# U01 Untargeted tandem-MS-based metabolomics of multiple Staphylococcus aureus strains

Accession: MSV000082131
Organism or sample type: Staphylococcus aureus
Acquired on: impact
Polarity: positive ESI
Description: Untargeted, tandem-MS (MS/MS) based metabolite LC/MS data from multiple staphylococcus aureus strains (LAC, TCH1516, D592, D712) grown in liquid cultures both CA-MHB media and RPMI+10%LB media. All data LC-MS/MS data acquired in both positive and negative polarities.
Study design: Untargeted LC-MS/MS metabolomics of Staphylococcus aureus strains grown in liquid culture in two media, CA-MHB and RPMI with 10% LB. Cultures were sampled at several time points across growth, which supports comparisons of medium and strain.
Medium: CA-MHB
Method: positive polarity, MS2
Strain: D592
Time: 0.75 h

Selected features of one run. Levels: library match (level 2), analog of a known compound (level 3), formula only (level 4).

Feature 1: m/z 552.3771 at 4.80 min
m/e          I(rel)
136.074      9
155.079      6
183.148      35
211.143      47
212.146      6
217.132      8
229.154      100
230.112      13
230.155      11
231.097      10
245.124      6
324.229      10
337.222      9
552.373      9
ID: Ion C28H50N5O6+, likely [M+H]+ of C28H49N5O6; structure open.
Peak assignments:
m/z 183.148 C10H19N2O+
m/z 211.143 C11H19N2O2+
m/z 217.132 C13H17N2O+
m/z 229.154 C11H21N2O3+
m/z 230.112 C9H16N3O4+
m/z 231.097 C9H15N2O5+
m/z 324.229 C17H30N3O3+
m/z 337.222 C17H29N4O3+
m/z 552.373 C28H50N5O6+ precursor
Chance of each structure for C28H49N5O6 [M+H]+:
CC(C)CC(N)C(=O)N1CCCC1C(=O)NC(CC(C)C)C(=O)N1CCCC1C(=O)NC(CC(C)C)C(=O)O 0.11
CCC(C)C(N)C(=O)N1CCCC1C(=O)NC(C(=O)N1CCCC1C(=O)NC(C(=O)O)C(C)CC)C(C)CC (in silico) 0.04
other 0.85

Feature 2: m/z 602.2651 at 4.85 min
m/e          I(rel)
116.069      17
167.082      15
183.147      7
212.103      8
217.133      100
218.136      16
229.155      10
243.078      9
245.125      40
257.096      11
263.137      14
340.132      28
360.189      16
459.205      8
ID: Ion C29H40N5O7S+, likely [M+H]+ of C29H39N5O7S; structure open.
Peak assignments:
m/z 116.069 C5H10NO2+
m/z 167.082 C8H11N2O2+
m/z 183.147 C10H19N2O+
m/z 212.103 C9H14N3O3+
m/z 217.133 C13H17N2O+
m/z 229.155 C11H21N2O3+
m/z 263.137 C14H19N2O3+
Chance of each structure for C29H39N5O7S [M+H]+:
CSCCC(NC(=O)C1CCC(=O)N1)C(=O)N1CCCC1C(=O)NC(Cc1ccccc1)C(=O)N1CCCC1C(=O)O (in silico) 0.22
other 0.78

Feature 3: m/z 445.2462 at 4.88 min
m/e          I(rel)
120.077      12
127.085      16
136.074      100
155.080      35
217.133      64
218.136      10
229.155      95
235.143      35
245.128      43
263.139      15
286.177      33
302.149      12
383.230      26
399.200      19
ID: No confident match or formula.

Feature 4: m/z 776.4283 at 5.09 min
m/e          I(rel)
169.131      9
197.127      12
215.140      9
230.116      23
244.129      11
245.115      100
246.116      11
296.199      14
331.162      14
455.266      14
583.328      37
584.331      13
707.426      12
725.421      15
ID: Unknown.

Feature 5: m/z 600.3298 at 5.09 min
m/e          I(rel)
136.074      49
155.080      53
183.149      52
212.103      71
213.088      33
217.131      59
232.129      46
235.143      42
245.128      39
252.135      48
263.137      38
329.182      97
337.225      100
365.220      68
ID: Not annotated.

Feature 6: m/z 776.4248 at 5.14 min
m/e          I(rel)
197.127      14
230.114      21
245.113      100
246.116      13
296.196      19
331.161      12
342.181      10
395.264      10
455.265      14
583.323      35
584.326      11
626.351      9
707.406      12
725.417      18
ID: No annotation.

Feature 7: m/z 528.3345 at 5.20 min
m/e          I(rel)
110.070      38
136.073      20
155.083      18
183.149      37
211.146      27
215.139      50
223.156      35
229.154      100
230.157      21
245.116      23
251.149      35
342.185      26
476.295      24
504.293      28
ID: Unassigned.

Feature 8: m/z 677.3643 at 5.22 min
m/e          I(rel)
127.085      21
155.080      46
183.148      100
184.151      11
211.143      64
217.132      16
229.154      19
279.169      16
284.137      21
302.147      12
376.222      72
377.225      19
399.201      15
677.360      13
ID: Ion C36H49N6O7+, likely [M+H]+ of C36H48N6O7; structure open. Class: Polypeptides.
Peak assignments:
m/z 127.085 C6H11N2O+
m/z 155.080 C7H11N2O2+
m/z 183.148 C10H19N2O+
m/z 211.143 C11H19N2O2+
m/z 217.132 C13H17N2O+
m/z 229.154 C11H21N2O3+
m/z 279.169 C15H23N2O3+
m/z 284.137 C16H18N3O2+
m/z 376.222 C20H30N3O4+
m/z 677.360 C36H49N6O7+ precursor

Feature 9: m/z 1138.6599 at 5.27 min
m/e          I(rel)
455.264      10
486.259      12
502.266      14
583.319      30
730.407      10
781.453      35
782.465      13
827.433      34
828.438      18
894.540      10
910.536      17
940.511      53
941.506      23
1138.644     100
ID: Unassigned.

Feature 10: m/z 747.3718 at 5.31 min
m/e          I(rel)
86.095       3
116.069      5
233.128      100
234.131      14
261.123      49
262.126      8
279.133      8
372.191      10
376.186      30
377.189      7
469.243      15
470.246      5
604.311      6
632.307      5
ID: Ion C39H51N6O9+, likely [M+H]+ of C39H50N6O9; structure open. Class: Polypeptides.
Peak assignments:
m/z 116.069 C5H10NO2+
m/z 233.128 C13H17N2O2+
m/z 261.123 C14H17N2O3+
m/z 632.307 C34H42N5O7+ (loss of C5H9NO2)

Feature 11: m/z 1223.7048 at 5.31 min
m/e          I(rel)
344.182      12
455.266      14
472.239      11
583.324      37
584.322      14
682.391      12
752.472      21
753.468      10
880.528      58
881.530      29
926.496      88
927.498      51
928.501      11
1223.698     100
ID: No confident match or formula.

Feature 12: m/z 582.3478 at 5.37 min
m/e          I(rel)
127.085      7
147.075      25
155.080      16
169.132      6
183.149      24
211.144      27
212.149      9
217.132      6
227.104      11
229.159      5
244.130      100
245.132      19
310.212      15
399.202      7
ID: No confident match or formula.

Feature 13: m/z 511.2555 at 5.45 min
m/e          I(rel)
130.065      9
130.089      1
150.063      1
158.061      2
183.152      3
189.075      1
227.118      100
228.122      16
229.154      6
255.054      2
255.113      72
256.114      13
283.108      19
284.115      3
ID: Ion C27H35N4O6+, likely [M+H]+ of C27H34N4O6; structure open.
Peak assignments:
m/z 130.065 C9H8N+
m/z 227.118 C14H15N2O+
m/z 229.154 C11H21N2O3+
m/z 255.113 C15H15N2O2+
m/z 283.108 C16H15N2O3+

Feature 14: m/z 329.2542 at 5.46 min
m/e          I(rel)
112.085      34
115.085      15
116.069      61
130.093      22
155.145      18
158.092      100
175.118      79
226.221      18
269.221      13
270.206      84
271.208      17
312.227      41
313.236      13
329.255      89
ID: Neutral formula C16H32N4O3 ([M+H]+); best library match C10:0 N-Acyl Arginine, SMILES CCCCCCCCCC(=O)NC(CCCN=C(N)N)C(=O)O.
Peak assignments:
m/z 112.085 C5H10N3+
m/z 115.085 C5H11N2O+
m/z 158.092 C6H12N3O2+ (*C(CCCN=C(N)N)C(=O)O)
m/z 175.118 C6H15N4O2+ (*NC(CCCN=C(N)N)C(=O)O)
m/z 269.221 C15H29N2O2+ (loss of CH4N2O)
m/z 270.206 C15H28NO3+ (*CCCC(NC(=O)CCCCCCCCC)C(=O)O)
m/z 312.227 C16H30N3O3+ (loss of NH3)
m/z 329.255 C16H33N4O3+ precursor

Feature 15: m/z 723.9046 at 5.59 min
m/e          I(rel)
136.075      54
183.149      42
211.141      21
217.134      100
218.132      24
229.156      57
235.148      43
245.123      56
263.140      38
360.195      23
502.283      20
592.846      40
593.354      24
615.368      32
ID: Not annotated.

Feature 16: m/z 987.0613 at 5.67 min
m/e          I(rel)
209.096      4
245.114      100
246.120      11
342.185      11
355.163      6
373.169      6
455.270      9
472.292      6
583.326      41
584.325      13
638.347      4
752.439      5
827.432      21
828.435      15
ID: Unassigned.

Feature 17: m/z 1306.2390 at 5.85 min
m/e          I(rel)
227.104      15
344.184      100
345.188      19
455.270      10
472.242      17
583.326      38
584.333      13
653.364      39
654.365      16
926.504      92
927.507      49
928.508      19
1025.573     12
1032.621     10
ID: Unassigned.

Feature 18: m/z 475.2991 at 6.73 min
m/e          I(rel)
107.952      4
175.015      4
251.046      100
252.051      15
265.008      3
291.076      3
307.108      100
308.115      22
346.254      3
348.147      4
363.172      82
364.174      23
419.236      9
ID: Ion C28H44O4P+, likely [M+H]+ of C28H43O4P; structure open. Class: Organic phosphoric acids and derivatives.
Peak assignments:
m/z 307.108 C16H20O4P+ (loss of C12H24)
m/z 363.172 C20H28O4P+ (loss of C8H16)
m/z 419.236 C24H36O4P+ (loss of C4H8)
Chance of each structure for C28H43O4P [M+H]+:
bis(2,4-ditert-butylphenyl) hydrogen phosphate, CC(C)(C)c1ccc(OP(=O)(O)Oc2ccc(C(C)(C)C)cc2C(C)(C)C)c(C(C)(C)C)c1 0.30
bis(2,6-ditert-butylphenyl) hydrogen phosphate, CC(C)(C)c1cccc(C(C)(C)C)c1OP(=O)(O)Oc1c(C(C)(C)C)cccc1C(C)(C)C 0.07
CC(C)(C)CC(C)(C)c1ccc(OP(=O)(O)Oc2ccc(C(C)(C)CC(C)(C)C)cc2)cc1 0.04
bis(3,5-ditert-butylphenyl) hydrogen phosphate, CC(C)(C)c1cc(OP(=O)(O)Oc2cc(C(C)(C)C)cc(C(C)(C)C)c2)cc(C(C)(C)C)c1 0.03
other 0.56

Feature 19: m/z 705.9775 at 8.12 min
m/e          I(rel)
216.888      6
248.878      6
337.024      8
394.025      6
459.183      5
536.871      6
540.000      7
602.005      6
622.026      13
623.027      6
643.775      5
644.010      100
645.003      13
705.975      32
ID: Best formula C19H22FNO20S2 as [M+K]+; not identified further.
Peak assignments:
m/z 622.026 C19H21KNO20+ (loss of HFS2)
m/z 705.975 C19H22FKNO20S2+ precursor
